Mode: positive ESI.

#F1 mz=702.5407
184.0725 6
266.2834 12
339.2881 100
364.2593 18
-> C39H77NO7P+; most likely C39H76NO7P as [M+H]+. No structure assigned. (p = 0.99). Eluted at 52.4 min.
Peaks:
  184.0725: C5H15NO4P+
  266.2834: C18H36N+
  339.2881: C21H39O3+
  364.2593: C18H39NO4P+

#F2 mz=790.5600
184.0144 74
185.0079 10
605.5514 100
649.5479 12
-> Level 3: PS 36:1 | C42H80NO10P | [M+H]+. Sum composition; the individual chains are not resolved. Eluted at 57.6 min.
Peaks:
  184.0144: C7H7NO3P+
  185.0079: C7H5O6+
  605.5514: C39H73O4+ (C3H8NO6P lost)

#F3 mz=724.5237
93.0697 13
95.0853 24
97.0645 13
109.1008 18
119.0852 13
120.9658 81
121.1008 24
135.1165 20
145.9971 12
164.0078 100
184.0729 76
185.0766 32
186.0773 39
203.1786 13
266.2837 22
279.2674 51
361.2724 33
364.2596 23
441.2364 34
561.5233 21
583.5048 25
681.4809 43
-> Composition C39H76NNaO7P+; not identified further. (p = 0.95). Eluted at 48.3 min.
Peaks:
  93.0697: C7H9+
  95.0853: C7H11+
  97.0645: C6H9O+
  109.1008: C8H13+
  119.0852: C9H11+
  121.1008: C9H13+
  135.1165: C10H15+
  145.9971: C2H6NNaO3P+
  164.0078: C2H8NNaO4P+
  203.1786: C15H23+
  266.2837: C18H36N+
  279.2674: C19H35O+
  441.2364: C21H39NaO6P+
  583.5048: C37H68NaO3+ (C2H8NO4P lost)
  681.4809: C37H71NaO7P+ (C2H5N lost)

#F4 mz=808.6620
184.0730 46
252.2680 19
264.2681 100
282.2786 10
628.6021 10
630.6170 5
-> Lipid: HexCer 18:1;O2/24:2 (C48H89NO8, [M+H]+). Eluted at 52.9 min.
Peaks:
  252.2680: C17H34N+
  264.2681: C18H34N+
  282.2786: C18H36NO+
  628.6021: C42H78NO2+ (C6H12O6 lost)
  630.6170: C42H80NO2+ (C6H10O6 lost)

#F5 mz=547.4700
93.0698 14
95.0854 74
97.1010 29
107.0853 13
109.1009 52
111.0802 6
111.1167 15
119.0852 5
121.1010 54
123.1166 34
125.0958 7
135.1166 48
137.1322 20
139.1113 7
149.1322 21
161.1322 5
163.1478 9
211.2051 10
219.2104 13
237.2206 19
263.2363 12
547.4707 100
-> C35H63O4+; most likely C35H64O5 as [M+H-H2O]+. No structure assigned. (p = 0.92). Eluted at 66.4 min.
Peaks:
  93.0698: C7H9+
  95.0854: C7H11+
  97.1010: C7H13+
  107.0853: C8H11+
  109.1009: C8H13+
  111.0802: C7H11O+
  111.1167: C8H15+
  119.0852: C9H11+
  121.1010: C9H13+
  123.1166: C9H15+
  125.0958: C8H13O+
  135.1166: C10H15+
  137.1322: C10H17+
  139.1113: C9H15O+
  149.1322: C11H17+
  161.1322: C12H17+
  163.1478: C12H19+
  211.2051: C14H27O+
  219.2104: C16H27+
  237.2206: C16H29O+
  263.2363: C18H31O+
  547.4707: precursor

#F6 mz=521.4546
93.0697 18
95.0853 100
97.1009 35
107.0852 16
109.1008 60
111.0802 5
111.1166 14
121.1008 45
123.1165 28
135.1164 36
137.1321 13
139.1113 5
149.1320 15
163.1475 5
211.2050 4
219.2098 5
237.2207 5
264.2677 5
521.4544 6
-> C33H61O4+; most likely C33H62O5 as [M+H-H2O]+. No structure assigned. (p = 0.95). Eluted at 66.1 min.
Peaks:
  93.0697: C7H9+
  95.0853: C7H11+
  97.1009: C7H13+
  107.0852: C8H11+
  109.1008: C8H13+
  111.0802: C7H11O+
  111.1166: C8H15+
  121.1008: C9H13+
  123.1165: C9H15+
  135.1164: C10H15+
  137.1321: C10H17+
  139.1113: C9H15O+
  149.1320: C11H17+
  163.1475: C12H19+
  211.2050: C14H27O+
  219.2098: C16H27+
  237.2207: C16H29O+
  521.4544: precursor

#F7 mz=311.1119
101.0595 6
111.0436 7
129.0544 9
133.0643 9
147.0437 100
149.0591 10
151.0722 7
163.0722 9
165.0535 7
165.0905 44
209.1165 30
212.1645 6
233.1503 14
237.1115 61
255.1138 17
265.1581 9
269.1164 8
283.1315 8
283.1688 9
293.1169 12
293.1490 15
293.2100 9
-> C15H19O7+; most likely C15H18O7 as [M+H]+. No structure assigned. (p = 0.93). Eluted at 9.3 min.
Peaks:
  101.0595: C5H9O2+
  111.0436: C6H7O2+
  129.0544: C6H9O3+ (C9H10O4 lost)
  133.0643: C9H9O+ (C6H10O6 lost)
  147.0437: C9H7O2+ (C6H12O5 lost)
  149.0591: C9H9O2+ (C6H10O5 lost)
  165.0535: C9H9O3+ (C6H10O4 lost)
  165.0905: C10H13O2+ (C5H6O5 lost)
  209.1165: C12H17O3+ (C3H2O4 lost)
  237.1115: C13H17O4+ (C2H2O3 lost)

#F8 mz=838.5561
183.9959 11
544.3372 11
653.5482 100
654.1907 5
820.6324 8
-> PS 40:5, C46H80NO10P, [M+H]+; phosphatidylserine by its class-specific fragments. Eluted at 32.0 min.
Peaks:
  544.3372: C28H51NO7P+

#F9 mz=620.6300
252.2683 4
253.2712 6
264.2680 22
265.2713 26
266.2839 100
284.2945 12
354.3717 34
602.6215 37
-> Composition C41H82NO2+; not identified further. (p = 0.96). Eluted at 59.5 min.
Peaks:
  252.2683: C17H34N+
  264.2680: C18H34N+
  266.2839: C18H36N+
  284.2945: C18H38NO+
  354.3717: C23H48NO+
  602.6215: C41H80NO+ (H2O lost)

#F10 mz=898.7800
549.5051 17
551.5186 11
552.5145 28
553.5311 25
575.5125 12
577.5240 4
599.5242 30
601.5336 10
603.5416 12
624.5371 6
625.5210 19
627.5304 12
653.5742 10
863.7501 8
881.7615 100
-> Composition C57H104NO6+; not identified further. (p = 1.00). Eluted at 66.8 min.
Peaks:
  551.5186: C39H67O+
  552.5145: C38H66NO+
  553.5311: C39H69O+
  599.5242: C36H71O6+
  625.5210: C41H69O4+
  627.5304: C41H71O4+
  863.7501: C57H99O5+ (H2O + NH3 lost)
  881.7615: C57H101O6+ (NH3 lost)

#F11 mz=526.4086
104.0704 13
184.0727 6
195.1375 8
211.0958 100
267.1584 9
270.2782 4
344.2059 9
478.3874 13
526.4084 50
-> Formula C30H55NO6 ([M+H]+), rings plus double bonds: 4. No structure assigned. Eluted at 20.9 min.
Peaks:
  104.0704: C4H10NO2+
  195.1375: C12H19O2+
  211.0958: C11H15O4+
  267.1584: C15H23O4+
  270.2782: C17H36NO+
  344.2059: C17H30NO6+ (C13H26 lost)
  478.3874: C29H52NO4+ (CH4O2 lost)
  526.4084: precursor

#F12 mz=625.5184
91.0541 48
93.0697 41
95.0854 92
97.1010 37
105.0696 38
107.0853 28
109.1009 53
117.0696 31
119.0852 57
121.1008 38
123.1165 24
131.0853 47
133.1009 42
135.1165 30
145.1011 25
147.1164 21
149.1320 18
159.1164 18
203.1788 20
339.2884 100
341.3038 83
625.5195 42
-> Composition C41H69O4+; not identified further. Likely class: Glycerolipids. (p = 0.98). Eluted at 25.0 min.
Peaks:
  91.0541: C7H7+
  93.0697: C7H9+
  95.0854: C7H11+
  97.1010: C7H13+
  105.0696: C8H9+
  107.0853: C8H11+
  109.1009: C8H13+
  117.0696: C9H9+
  119.0852: C9H11+
  121.1008: C9H13+
  123.1165: C9H15+
  131.0853: C10H11+
  133.1009: C10H13+
  135.1165: C10H15+
  145.1011: C11H13+
  147.1164: C11H15+
  149.1320: C11H17+
  159.1164: C12H15+
  203.1788: C15H23+
  339.2884: C21H39O3+
  341.3038: C21H41O3+
  625.5195: precursor

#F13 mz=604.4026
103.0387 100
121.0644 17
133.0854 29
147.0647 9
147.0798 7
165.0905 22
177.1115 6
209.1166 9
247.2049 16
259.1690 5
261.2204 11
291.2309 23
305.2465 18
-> C31H58NO10+; most likely C31H54O10 as [M+NH4]+. No structure assigned. (p = 0.90). Eluted at 16.1 min.
Peaks:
  103.0387: C4H7O3+
  121.0644: C8H9O+
  133.0854: C6H13O3+
  147.0647: C6H11O4+
  147.0798: C10H11O+
  165.0905: C10H13O2+
  177.1115: C8H17O4+
  209.1166: C12H17O3+
  247.2049: C17H27O+
  259.1690: C17H23O2+
  261.2204: C18H29O+
  291.2309: C19H31O2+
  305.2465: C20H33O2+
Ranked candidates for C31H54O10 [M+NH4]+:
  CCCCCCCCCc1ccc(OCCOCCOCCOCCOCCOCCOCCOCC(=O)O)cc1, p=52%
  CCC(C)CCC(CC)c1ccc(OCCOCCOCCOCCOCCOCCOCCOCC(=O)O)cc1, p=6%
  other, p=42%

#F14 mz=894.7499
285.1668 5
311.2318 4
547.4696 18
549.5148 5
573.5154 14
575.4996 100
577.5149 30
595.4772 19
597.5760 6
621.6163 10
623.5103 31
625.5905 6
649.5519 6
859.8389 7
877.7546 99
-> Composition C57H100NO6+; not identified further. Likely class: Glycerolipids. (p = 0.92). Eluted at 64.8 min.
Peaks:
  547.4696: C35H63O4+
  575.4996: C37H67O4+
  577.5149: C37H69O4+
  595.4772: C35H65NO6+•
  621.6163: C41H81O3+
  623.5103: C37H69NO6+•
  625.5905: C43H77O2+
  649.5519: C44H73O3+
  877.7546: C57H99NO5+•

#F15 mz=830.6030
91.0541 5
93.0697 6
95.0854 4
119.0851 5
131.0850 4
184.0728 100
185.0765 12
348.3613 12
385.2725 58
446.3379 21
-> Composition C49H85NO7P+; not identified further. (p = 0.99). Eluted at 52.1 min.
Peaks:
  91.0541: C7H7+
  93.0697: C7H9+
  95.0854: C7H11+
  119.0851: C9H11+
  131.0850: C10H11+
  184.0728: C5H15NO4P+
  348.3613: C24H46N+
  446.3379: C24H49NO4P+

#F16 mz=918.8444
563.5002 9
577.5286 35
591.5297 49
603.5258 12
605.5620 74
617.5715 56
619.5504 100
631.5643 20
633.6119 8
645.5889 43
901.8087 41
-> Composition C58H112NO6+; not identified further. (p = 1.00). Eluted at 70.7 min.
Peaks:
  563.5002: C36H67O4+
  617.5715: C37H77O6+
  619.5504: C39H73NO4+•
  631.5643: C41H75O4+

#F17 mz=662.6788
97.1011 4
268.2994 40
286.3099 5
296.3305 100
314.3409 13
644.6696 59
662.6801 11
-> Composition C44H88NO2+; not identified further. (p = 0.98). Eluted at 62.3 min.
Peaks:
  97.1011: C7H13+
  268.2994: C18H38N+
  286.3099: C18H40NO+
  296.3305: C20H42N+
  314.3409: C20H44NO+
  644.6696: C44H86NO+ (H2O lost)
  662.6801: precursor

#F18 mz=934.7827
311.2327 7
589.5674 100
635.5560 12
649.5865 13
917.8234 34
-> C60H104NO6+; most likely C60H100O6 as [M+NH4]+. No structure assigned. (p = 0.92). Eluted at 66.3 min.
Peaks:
  589.5674: C43H73+
  635.5560: C40H75O5+

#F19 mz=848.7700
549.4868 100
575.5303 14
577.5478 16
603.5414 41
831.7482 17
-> Composition C53H102NO6+; not identified further. (p = 0.92). Eluted at 67.2 min.
Peaks:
  549.4868: C35H65O4+

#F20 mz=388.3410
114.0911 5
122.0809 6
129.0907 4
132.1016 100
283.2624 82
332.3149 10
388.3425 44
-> Composition C22H46NO4+; not identified further. (p = 1.00). Eluted at 23.1 min.
Peaks:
  114.0911: C6H12NO+
  122.0809: C4H12NO3+
  129.0907: C7H13O2+
  132.1016: C6H14NO2+
  283.2624: C18H35O2+ (C4H11NO2 lost)
  332.3149: C19H42NO3+ (C3H4O lost)
  388.3425: precursor

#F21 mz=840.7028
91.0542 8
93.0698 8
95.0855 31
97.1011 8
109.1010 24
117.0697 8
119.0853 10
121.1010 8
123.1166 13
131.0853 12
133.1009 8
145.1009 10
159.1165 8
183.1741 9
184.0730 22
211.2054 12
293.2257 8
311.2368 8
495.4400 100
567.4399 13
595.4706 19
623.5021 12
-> Level 3: TG 50:6 | C53H90O6 | [M+NH4]+. Eluted at 63.7 min.
Peaks:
  91.0542: C7H7+
  93.0698: C7H9+
  95.0855: C7H11+
  97.1011: C7H13+
  109.1010: C8H13+
  117.0697: C9H9+
  119.0853: C9H11+
  121.1010: C9H13+
  123.1166: C9H15+
  131.0853: C10H11+
  133.1009: C10H13+
  145.1009: C11H13+
  159.1165: C12H15+
  183.1741: C12H23O+
  211.2054: C14H27O+
  293.2257: C22H29+
  311.2368: C22H31O+
  495.4400: C31H59O4+
  567.4399: C37H59O4+
  595.4706: C39H63O4+
  623.5021: C41H67O4+

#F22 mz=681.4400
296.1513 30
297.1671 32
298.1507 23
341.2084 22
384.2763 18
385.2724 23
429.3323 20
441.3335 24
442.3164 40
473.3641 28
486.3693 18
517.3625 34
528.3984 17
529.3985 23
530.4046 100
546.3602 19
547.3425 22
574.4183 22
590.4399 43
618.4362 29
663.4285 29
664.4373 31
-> Best formula C34H55F3N8O3 as [M+H]+; not identified further. Eluted at 16.9 min.
Peaks:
  298.1507: C15H19F3N3+
  547.3425: C30H45F2N4O3+ (C4H11FN4 lost)
  618.4362: C32H55FN8O3+•
  663.4285: C34H54F3N8O2+ (H2O lost)
  664.4373: C34H55F3N8O2+•

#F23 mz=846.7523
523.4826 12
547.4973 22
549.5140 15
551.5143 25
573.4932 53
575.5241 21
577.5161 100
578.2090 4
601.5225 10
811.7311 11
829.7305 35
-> Composition C53H100NO6+; not identified further. Likely class: Glycerolipids. (p = 0.92). Eluted at 67.0 min.
Peaks:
  547.4973: C35H65NO3+•
  575.5241: C34H71O6+
  577.5161: C37H69O4+
  829.7305: C53H97O6+ (NH3 lost)

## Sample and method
Sample origin: Homo sapiens
Mass spectrometer: LTQ Orbitrap Velos
Preparation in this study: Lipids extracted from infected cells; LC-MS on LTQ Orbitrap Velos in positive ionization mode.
Sample metadata: time: 60 h post-infection; treatment: icSARS-CoV infection; method: lipidomics, positive ionization, LTQ Orbitrap Velos; dose: MOI 5; material: cells; strain: 2B4
Title: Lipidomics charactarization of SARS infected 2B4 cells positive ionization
